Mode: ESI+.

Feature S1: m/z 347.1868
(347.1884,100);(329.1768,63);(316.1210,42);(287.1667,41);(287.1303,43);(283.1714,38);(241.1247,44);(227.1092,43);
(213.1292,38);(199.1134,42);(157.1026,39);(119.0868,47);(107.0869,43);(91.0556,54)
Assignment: Composition C20H27O5+; not identified further. RT = 8.6 min.
Assigned peaks: 91.0556: C7H7+ | 107.0869: C8H11+ | 119.0868: C9H11+ | 157.1026: C12H13+ | 199.1134: C14H15O+ | 213.1292: C15H17O+ | 227.1092: C15H15O2+ | 241.1247: C16H17O2+ | 283.1714: C19H23O2+ | 287.1303: C17H19O4+ | 287.1667: C18H23O3+ | 329.1768: C20H25O4+ | 347.1884: C20H27O5+ precursor

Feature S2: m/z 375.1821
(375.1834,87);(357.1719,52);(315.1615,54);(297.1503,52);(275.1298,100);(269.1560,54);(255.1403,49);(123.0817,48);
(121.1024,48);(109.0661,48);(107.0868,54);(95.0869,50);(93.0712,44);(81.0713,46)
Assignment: Composition C21H27O6+; not identified further. RT = 9.0 min.
Assigned peaks: 81.0713: C6H9+ | 93.0712: C7H9+ | 95.0869: C7H11+ | 107.0868: C8H11+ | 109.0661: C7H9O+ | 255.1403: C17H19O2+ | 269.1560: C18H21O2+ | 275.1298: C16H19O4+ | 297.1503: C19H21O3+ | 315.1615: C19H23O4+ | 357.1719: C21H25O5+ | 375.1834: C21H27O6+ precursor

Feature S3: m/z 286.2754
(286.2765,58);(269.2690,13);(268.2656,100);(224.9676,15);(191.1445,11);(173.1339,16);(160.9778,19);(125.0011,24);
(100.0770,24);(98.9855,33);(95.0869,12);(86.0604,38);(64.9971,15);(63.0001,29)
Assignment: Composition C17H36NO2+; not identified further. RT = 8.8 min.
Chance of each structure for C17H35NO2 [M+H]+: 0.04 16-hydroxy-N-methylhexadecanamide, CNC(=O)CCCCCCCCCCCCCCCO | 0.04 9-hydroxyheptadecanamide, CCCCCCCCC(O)CCCCCCCC(N)=O | 0.04 11-hydroxyheptadecanamide, CCCCCCC(O)CCCCCCCCCC(N)=O | 0.03 12-hydroxyheptadecanamide, CCCCCC(O)CCCCCCCCCCC(N)=O | 0.85 something else
Assigned peaks: 86.0604: C4H8NO+ | 95.0869: C7H11+ | 100.0770: C5H10NO+ | 268.2656: C17H34NO+ | 286.2765: C17H36NO2+ precursor

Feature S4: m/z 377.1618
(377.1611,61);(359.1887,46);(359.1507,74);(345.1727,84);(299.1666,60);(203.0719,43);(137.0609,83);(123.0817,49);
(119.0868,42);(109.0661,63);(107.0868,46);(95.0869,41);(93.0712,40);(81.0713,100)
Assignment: Composition C20H25O7+; not identified further. RT = 8.9 min.
Assigned peaks: 81.0713: C6H9+ | 93.0712: C7H9+ | 95.0869: C7H11+ | 107.0868: C8H11+ | 109.0661: C7H9O+ | 119.0868: C9H11+ | 137.0609: C8H9O2+ | 203.0719: C12H11O3+ | 299.1666: C19H23O3+ | 377.1611: C20H25O7+ precursor

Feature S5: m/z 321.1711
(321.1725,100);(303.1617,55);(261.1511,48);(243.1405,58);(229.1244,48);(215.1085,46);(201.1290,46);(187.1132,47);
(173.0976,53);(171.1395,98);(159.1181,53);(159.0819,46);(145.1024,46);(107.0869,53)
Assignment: Composition C18H25O5+; not identified further. RT = 9.0 min.
Assigned peaks: 107.0869: C8H11+ | 159.0819: C11H11O+ | 159.1181: C12H15+ | 171.1395: C10H19O2+ | 173.0976: C12H13O+ | 187.1132: C13H15O+ | 201.1290: C14H17O+ | 215.1085: C14H15O2+ | 229.1244: C15H17O2+ | 243.1405: C16H19O2+ | 261.1511: C16H21O3+ | 303.1617: C18H23O4+ | 321.1725: C18H25O5+ precursor

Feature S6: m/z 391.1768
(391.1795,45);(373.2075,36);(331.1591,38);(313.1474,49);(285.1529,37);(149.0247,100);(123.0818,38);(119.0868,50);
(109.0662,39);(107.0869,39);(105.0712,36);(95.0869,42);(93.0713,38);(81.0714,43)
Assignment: C21H27O7+; most likely C21H26O7 as [M+H]+. No structure assigned. RT = 8.7 min.
Assigned peaks: 81.0714: C6H9+ | 93.0713: C7H9+ | 95.0869: C7H11+ | 105.0712: C8H9+ | 107.0869: C8H11+ | 109.0662: C7H9O+ | 119.0868: C9H11+ | 149.0247: C8H5O3+ | 313.1474: C19H21O4+ | 391.1795: C21H27O7+ precursor

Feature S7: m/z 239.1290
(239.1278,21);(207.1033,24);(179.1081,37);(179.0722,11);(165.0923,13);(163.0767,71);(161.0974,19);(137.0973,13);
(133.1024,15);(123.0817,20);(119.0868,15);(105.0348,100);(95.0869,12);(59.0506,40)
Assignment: C13H19O4+; most likely C13H18O4 as [M+H]+. No structure assigned. Likely class: Benzene and substituted derivatives. RT = 8.9 min.
Assigned peaks: 59.0506: C3H7O+ | 95.0869: C7H11+ | 105.0348: C7H5O+ | 119.0868: C9H11+ | 137.0973: C9H13O+ | 161.0974: C11H13O+ | 163.0767: C10H11O2+ | 165.0923: C10H13O2+ | 179.0722: C10H11O3+ | 179.1081: C11H15O2+ | 207.1033: C12H15O3+ | 239.1278: C13H19O4+ precursor

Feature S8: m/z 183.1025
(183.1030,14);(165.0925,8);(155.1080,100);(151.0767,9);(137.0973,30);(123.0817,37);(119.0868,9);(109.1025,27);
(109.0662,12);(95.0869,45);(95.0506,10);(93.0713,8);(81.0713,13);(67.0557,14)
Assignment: Composition C10H15O3+; not identified further. RT = 8.6 min.
Assigned peaks: 67.0557: C5H7+ | 81.0713: C6H9+ | 93.0713: C7H9+ | 95.0506: C6H7O+ | 95.0869: C7H11+ | 109.0662: C7H9O+ | 109.1025: C8H13+ | 119.0868: C9H11+ | 137.0973: C9H13O+ | 151.0767: C9H11O2+ | 155.1080: C9H15O2+ | 165.0925: C10H13O2+ | 183.1030: C10H15O3+ precursor

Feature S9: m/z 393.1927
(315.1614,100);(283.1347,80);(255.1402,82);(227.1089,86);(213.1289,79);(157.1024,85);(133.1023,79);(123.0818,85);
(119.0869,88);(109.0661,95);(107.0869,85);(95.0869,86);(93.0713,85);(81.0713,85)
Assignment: C21H29O7+; most likely C21H28O7 as [M+H]+. No structure assigned. RT = 8.9 min.
Assigned peaks: 81.0713: C6H9+ | 93.0713: C7H9+ | 95.0869: C7H11+ | 107.0869: C8H11+ | 109.0661: C7H9O+ | 119.0869: C9H11+ | 157.1024: C12H13+ | 213.1289: C15H17O+ | 227.1089: C15H15O2+ | 255.1402: C17H19O2+ | 283.1347: C18H19O3+ | 315.1614: C19H23O4+

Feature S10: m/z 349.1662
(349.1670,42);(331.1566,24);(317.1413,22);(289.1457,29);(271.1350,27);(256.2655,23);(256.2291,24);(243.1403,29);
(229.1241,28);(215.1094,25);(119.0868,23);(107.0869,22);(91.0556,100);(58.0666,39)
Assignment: Composition C19H25O6+; not identified further. RT = 8.7 min.
Assigned peaks: 91.0556: C7H7+ | 107.0869: C8H11+ | 119.0868: C9H11+ | 215.1094: C14H15O2+ | 229.1241: C15H17O2+ | 243.1403: C16H19O2+ | 271.1350: C17H19O3+ | 289.1457: C17H21O4+ | 317.1413: C18H21O5+ | 331.1566: C19H23O5+ | 349.1670: C19H25O6+ precursor

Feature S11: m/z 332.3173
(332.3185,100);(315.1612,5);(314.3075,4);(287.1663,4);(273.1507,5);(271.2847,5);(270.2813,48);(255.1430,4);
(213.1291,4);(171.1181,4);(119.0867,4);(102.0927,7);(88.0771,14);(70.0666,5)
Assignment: Composition C19H42NO3+; not identified further. RT = 8.6 min.
Assigned peaks: 70.0666: C4H8N+ | 88.0771: C4H10NO+ | 102.0927: C5H12NO+ | 119.0867: C9H11+ | 270.2813: C17H36NO+ | 314.3075: C19H40NO2+ | 332.3185: C19H42NO3+ precursor

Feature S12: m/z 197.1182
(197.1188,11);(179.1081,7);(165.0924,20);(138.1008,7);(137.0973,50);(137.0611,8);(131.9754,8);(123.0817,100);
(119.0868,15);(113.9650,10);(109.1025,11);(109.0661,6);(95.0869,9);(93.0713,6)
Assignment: Composition C11H17O3+; not identified further. RT = 8.6 min.
Assigned peaks: 93.0713: C7H9+ | 95.0869: C7H11+ | 109.0661: C7H9O+ | 109.1025: C8H13+ | 119.0868: C9H11+ | 137.0611: C8H9O2+ | 137.0973: C9H13O+ | 165.0924: C10H13O2+ | 179.1081: C11H15O2+ | 197.1188: C11H17O3+ precursor

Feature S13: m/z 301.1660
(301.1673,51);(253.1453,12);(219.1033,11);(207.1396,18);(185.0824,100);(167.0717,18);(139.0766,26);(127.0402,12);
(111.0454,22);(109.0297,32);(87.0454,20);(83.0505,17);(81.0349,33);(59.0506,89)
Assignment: C15H25O6+; most likely C15H24O6 as [M+H]+. No structure assigned. RT = 8.9 min.
Assigned peaks: 59.0506: C3H7O+ | 81.0349: C5H5O+ | 83.0505: C5H7O+ | 87.0454: C4H7O2+ | 109.0297: C6H5O2+ | 111.0454: C6H7O2+ | 127.0402: C6H7O3+ | 139.0766: C8H11O2+ | 167.0717: C9H11O3+ | 185.0824: C9H13O4+ | 207.1396: C13H19O2+ | 219.1033: C13H15O3+ | 253.1453: C14H21O4+ | 301.1673: C15H25O6+ precursor

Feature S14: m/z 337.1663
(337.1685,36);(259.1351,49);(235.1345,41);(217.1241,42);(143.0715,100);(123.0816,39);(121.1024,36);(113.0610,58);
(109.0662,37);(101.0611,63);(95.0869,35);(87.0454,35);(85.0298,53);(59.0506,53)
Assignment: Composition C18H25O6+; not identified further. RT = 8.9 min.
Assigned peaks: 59.0506: C3H7O+ | 85.0298: C4H5O2+ | 87.0454: C4H7O2+ | 95.0869: C7H11+ | 101.0611: C5H9O2+ | 109.0662: C7H9O+ | 113.0610: C6H9O2+ | 143.0715: C7H11O3+ | 217.1241: C14H17O2+ | 235.1345: C14H19O3+ | 259.1351: C16H19O3+ | 337.1685: C18H25O6+ precursor

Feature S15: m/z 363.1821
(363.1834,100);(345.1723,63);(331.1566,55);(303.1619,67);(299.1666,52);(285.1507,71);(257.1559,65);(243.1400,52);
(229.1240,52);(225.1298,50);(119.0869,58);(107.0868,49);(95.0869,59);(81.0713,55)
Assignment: C20H27O6+; most likely C20H26O6 as [M+H]+. No structure assigned. RT = 8.6 min.
Assigned peaks: 81.0713: C6H9+ | 95.0869: C7H11+ | 107.0868: C8H11+ | 119.0869: C9H11+ | 225.1298: C16H17O+ | 229.1240: C15H17O2+ | 243.1400: C16H19O2+ | 257.1559: C17H21O2+ | 285.1507: C18H21O3+ | 299.1666: C19H23O3+ | 303.1619: C18H23O4+ | 331.1566: C19H23O5+ | 345.1723: C20H25O5+ | 363.1834: C20H27O6+ precursor

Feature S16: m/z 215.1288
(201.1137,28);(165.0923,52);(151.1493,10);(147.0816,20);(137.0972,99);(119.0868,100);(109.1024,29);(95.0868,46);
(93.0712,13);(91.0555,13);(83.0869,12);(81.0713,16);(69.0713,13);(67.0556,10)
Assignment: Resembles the [M+H]+ spectrum of 10-Methoxy-10-oxodecanoic acid (COC(=O)CCCCCCCCC(=O)O, m/z 217.1434); the precursor differs by -H2. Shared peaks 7, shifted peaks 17. Formula C11H18O4, [M+H]+. Most simply two fewer hydrogens (one more ring or double bond), position undetermined. The formula is firmer than the structure. RT = 8.8 min.
Assigned peaks: 67.0556: C5H7+ | 69.0713: C5H9+ | 81.0713: C6H9+ | 83.0869: C6H11+ | 91.0555: C7H7+ | 93.0712: C7H9+ | 95.0868: C7H11+ | 109.1024: C8H13+ | 119.0868: C9H11+ | 137.0972: C9H13O+ | 147.0816: C10H11O+ | 165.0923: C10H13O2+ | 201.1137: C10H17O4+

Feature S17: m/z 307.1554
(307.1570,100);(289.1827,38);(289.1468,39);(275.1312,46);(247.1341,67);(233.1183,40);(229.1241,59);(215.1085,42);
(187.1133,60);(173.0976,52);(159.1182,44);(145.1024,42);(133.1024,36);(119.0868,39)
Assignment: Composition C17H23O5+; not identified further. RT = 9.0 min.
Assigned peaks: 119.0868: C9H11+ | 159.1182: C12H15+ | 173.0976: C12H13O+ | 187.1133: C13H15O+ | 215.1085: C14H15O2+ | 229.1241: C15H17O2+ | 233.1183: C14H17O3+ | 247.1341: C15H19O3+ | 275.1312: C16H19O4+ | 289.1468: C17H21O4+ | 307.1570: C17H23O5+ precursor

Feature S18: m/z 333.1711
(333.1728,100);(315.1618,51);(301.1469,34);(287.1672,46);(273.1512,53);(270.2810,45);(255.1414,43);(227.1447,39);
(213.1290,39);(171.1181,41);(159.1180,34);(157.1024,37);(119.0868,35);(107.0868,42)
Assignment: Composition C19H25O5+; not identified further. RT = 8.9 min.
Assigned peaks: 107.0868: C8H11+ | 119.0868: C9H11+ | 157.1024: C12H13+ | 159.1180: C12H15+ | 171.1181: C13H15+ | 213.1290: C15H17O+ | 227.1447: C16H19O+ | 273.1512: C17H21O3+ | 287.1672: C18H23O3+ | 301.1469: C18H21O4+ | 315.1618: C19H23O4+ | 333.1728: C19H25O5+ precursor

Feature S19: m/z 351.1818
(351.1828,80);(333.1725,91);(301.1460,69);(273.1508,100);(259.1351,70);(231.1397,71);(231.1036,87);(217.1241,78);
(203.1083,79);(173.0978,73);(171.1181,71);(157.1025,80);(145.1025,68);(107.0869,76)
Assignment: C19H27O6+; most likely C19H26O6 as [M+H]+. No structure assigned. RT = 8.6 min.
Assigned peaks: 107.0869: C8H11+ | 157.1025: C12H13+ | 171.1181: C13H15+ | 173.0978: C12H13O+ | 203.1083: C13H15O2+ | 217.1241: C14H17O2+ | 231.1036: C14H15O3+ | 231.1397: C15H19O2+ | 259.1351: C16H19O3+ | 273.1508: C17H21O3+ | 301.1460: C18H21O4+ | 333.1725: C19H25O5+ | 351.1828: C19H27O6+ precursor

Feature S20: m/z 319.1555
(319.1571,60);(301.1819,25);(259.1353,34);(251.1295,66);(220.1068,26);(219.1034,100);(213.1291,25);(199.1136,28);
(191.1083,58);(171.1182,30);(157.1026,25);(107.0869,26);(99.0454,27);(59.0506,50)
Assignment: Composition C18H23O5+; not identified further. RT = 8.8 min.
Assigned peaks: 59.0506: C3H7O+ | 99.0454: C5H7O2+ | 107.0869: C8H11+ | 157.1026: C12H13+ | 171.1182: C13H15+ | 191.1083: C12H15O2+ | 199.1136: C14H15O+ | 213.1291: C15H17O+ | 219.1034: C13H15O3+ | 251.1295: C14H19O4+ | 259.1353: C16H19O3+ | 319.1571: C18H23O5+ precursor

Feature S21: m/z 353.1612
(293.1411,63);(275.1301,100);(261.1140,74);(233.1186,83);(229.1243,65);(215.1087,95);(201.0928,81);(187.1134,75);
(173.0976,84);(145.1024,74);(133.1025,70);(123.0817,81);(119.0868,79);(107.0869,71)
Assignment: C18H25O7+; most likely C18H24O7 as [M+H]+. No structure assigned. RT = 8.5 min.
Assigned peaks: 107.0869: C8H11+ | 119.0868: C9H11+ | 173.0976: C12H13O+ | 187.1134: C13H15O+ | 201.0928: C13H13O2+ | 215.1087: C14H15O2+ | 229.1243: C15H17O2+ | 233.1186: C14H17O3+ | 261.1140: C15H17O4+ | 275.1301: C16H19O4+ | 293.1411: C16H21O5+

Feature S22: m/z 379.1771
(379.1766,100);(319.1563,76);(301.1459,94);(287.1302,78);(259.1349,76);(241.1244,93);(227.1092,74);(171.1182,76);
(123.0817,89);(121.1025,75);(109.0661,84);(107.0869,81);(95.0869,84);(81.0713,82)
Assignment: C20H27O7+; most likely C20H26O7 as [M+H]+. No structure assigned. RT = 8.9 min.
Assigned peaks: 81.0713: C6H9+ | 95.0869: C7H11+ | 107.0869: C8H11+ | 109.0661: C7H9O+ | 171.1182: C13H15+ | 227.1092: C15H15O2+ | 241.1244: C16H17O2+ | 259.1349: C16H19O3+ | 287.1302: C17H19O4+ | 301.1459: C18H21O4+ | 319.1563: C18H23O5+ | 379.1766: C20H27O7+ precursor

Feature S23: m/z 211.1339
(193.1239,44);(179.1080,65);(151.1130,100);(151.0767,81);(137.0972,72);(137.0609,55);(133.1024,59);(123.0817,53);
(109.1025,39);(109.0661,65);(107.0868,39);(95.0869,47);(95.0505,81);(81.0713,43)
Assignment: Composition C12H19O3+; not identified further. RT = 8.5 min.
Assigned peaks: 81.0713: C6H9+ | 95.0505: C6H7O+ | 95.0869: C7H11+ | 107.0868: C8H11+ | 109.0661: C7H9O+ | 109.1025: C8H13+ | 137.0609: C8H9O2+ | 137.0972: C9H13O+ | 151.0767: C9H11O2+ | 151.1130: C10H15O+ | 179.1080: C11H15O2+ | 193.1239: C12H17O2+

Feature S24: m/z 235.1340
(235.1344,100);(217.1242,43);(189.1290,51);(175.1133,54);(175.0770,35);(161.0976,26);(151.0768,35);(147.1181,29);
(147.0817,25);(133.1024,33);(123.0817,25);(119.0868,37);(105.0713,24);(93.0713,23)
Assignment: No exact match. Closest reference: Terrecyclic Acid, C=C1C(=O)CC2C3CCC(C(=O)O)C12CC3(C)C ([M+H]+ 249.1485), shifted by -14.0157 (-CH2). 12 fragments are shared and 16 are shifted. Ion C14H19O3+, neutral C14H18O3. Treat the relationship as a lead only. RT = 9.0 min.
Assigned peaks: 93.0713: C7H9+ | 105.0713: C8H9+ | 119.0868: C9H11+ | 147.0817: C10H11O+ | 147.1181: C11H15+ | 151.0768: C9H11O2+ | 161.0976: C11H13O+ | 175.0770: C11H11O2+ | 175.1133: C12H15O+ | 189.1290: C13H17O+ | 217.1242: C14H17O2+ | 235.1344: C14H19O3+ precursor

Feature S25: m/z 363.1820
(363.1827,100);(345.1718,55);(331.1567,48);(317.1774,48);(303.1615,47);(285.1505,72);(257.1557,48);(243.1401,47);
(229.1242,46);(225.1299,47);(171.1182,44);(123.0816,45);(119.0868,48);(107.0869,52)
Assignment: C20H27O6+; most likely C20H26O6 as [M+H]+. No structure assigned. RT = 9.0 min.
Assigned peaks: 107.0869: C8H11+ | 119.0868: C9H11+ | 171.1182: C13H15+ | 225.1299: C16H17O+ | 229.1242: C15H17O2+ | 243.1401: C16H19O2+ | 257.1557: C17H21O2+ | 285.1505: C18H21O3+ | 303.1615: C18H23O4+ | 317.1774: C19H25O4+ | 331.1567: C19H23O5+ | 345.1718: C20H25O5+ | 363.1827: C20H27O6+ precursor

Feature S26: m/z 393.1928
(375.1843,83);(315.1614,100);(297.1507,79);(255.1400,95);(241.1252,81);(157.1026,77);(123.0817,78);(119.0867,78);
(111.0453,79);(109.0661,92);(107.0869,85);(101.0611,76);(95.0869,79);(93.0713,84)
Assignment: Composition C21H29O7+; not identified further. RT = 8.7 min.
Assigned peaks: 93.0713: C7H9+ | 95.0869: C7H11+ | 101.0611: C5H9O2+ | 107.0869: C8H11+ | 109.0661: C7H9O+ | 111.0453: C6H7O2+ | 119.0867: C9H11+ | 157.1026: C12H13+ | 241.1252: C16H17O2+ | 255.1400: C17H19O2+ | 297.1507: C19H21O3+ | 315.1614: C19H23O4+ | 375.1843: C21H27O6+

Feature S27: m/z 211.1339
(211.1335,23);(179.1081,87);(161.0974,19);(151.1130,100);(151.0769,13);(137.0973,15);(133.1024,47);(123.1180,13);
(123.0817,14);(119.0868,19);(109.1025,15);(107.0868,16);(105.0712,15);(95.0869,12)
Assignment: Composition C12H19O3+; not identified further. RT = 9.0 min.
Assigned peaks: 95.0869: C7H11+ | 105.0712: C8H9+ | 107.0868: C8H11+ | 109.1025: C8H13+ | 119.0868: C9H11+ | 123.1180: C9H15+ | 137.0973: C9H13O+ | 151.0769: C9H11O2+ | 151.1130: C10H15O+ | 161.0974: C11H13O+ | 179.1081: C11H15O2+ | 211.1335: C12H19O3+ precursor

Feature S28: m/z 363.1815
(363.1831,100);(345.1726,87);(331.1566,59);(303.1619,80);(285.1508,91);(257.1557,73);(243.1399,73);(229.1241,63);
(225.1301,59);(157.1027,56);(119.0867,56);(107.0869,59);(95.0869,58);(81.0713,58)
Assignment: C20H27O6+; most likely C20H26O6 as [M+H]+. No structure assigned. RT = 8.8 min.
Assigned peaks: 81.0713: C6H9+ | 95.0869: C7H11+ | 107.0869: C8H11+ | 119.0867: C9H11+ | 157.1027: C12H13+ | 225.1301: C16H17O+ | 229.1241: C15H17O2+ | 243.1399: C16H19O2+ | 257.1557: C17H21O2+ | 285.1508: C18H21O3+ | 303.1619: C18H23O4+ | 331.1566: C19H23O5+ | 345.1726: C20H25O5+ | 363.1831: C20H27O6+ precursor

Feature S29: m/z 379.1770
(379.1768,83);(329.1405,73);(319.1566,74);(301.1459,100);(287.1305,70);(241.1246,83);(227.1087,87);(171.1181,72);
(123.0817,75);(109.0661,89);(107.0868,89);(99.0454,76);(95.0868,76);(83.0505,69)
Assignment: C20H27O7+; most likely C20H26O7 as [M+H]+. No structure assigned. RT = 8.7 min.
Chance of each structure for C20H26O7 [M+H]+: 0.09 COC(=O)CC1OC(=O)C=C2C3(C)CCCC(C)(C(C)=O)C3C(O)C3OC213 | 0.04 COC1C2OC(=O)C(C2C(C)C)C2C3OC3C3(CC(C(C)=O)C(=O)O3)C12C (in silico) | 0.03 C=C(C)C1CC(=O)CC2OC(C)(CC2=O)CC2OC(=O)C3(OC23)C(OC)C1 (in silico) | 0.84 something else
Assigned peaks: 83.0505: C5H7O+ | 95.0868: C7H11+ | 99.0454: C5H7O2+ | 107.0868: C8H11+ | 109.0661: C7H9O+ | 171.1181: C13H15+ | 227.1087: C15H15O2+ | 241.1246: C16H17O2+ | 287.1305: C17H19O4+ | 301.1459: C18H21O4+ | 319.1566: C18H23O5+ | 329.1405: C19H21O5+ | 379.1768: C20H27O7+ precursor

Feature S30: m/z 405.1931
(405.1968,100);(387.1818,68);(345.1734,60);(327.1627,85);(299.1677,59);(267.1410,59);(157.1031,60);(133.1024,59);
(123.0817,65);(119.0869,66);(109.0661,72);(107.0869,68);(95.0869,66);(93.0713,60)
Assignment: C22H29O7+; most likely C22H28O7 as [M+H]+. No structure assigned. RT = 8.5 min.
Assigned peaks: 93.0713: C7H9+ | 95.0869: C7H11+ | 107.0869: C8H11+ | 109.0661: C7H9O+ | 119.0869: C9H11+ | 157.1031: C12H13+ | 267.1410: C18H19O2+ | 299.1677: C19H23O3+ | 327.1627: C20H23O4+ | 345.1734: C20H25O5+ | 405.1968: C22H29O7+ precursor

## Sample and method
Listed for the study as a whole: Synechococcus, environmental samples
Mass spectrometer: Q Exactive
Sample: method: Pos mode, MS2
Dataset: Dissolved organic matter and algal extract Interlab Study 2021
Tags: Marine water, Phytoplankton
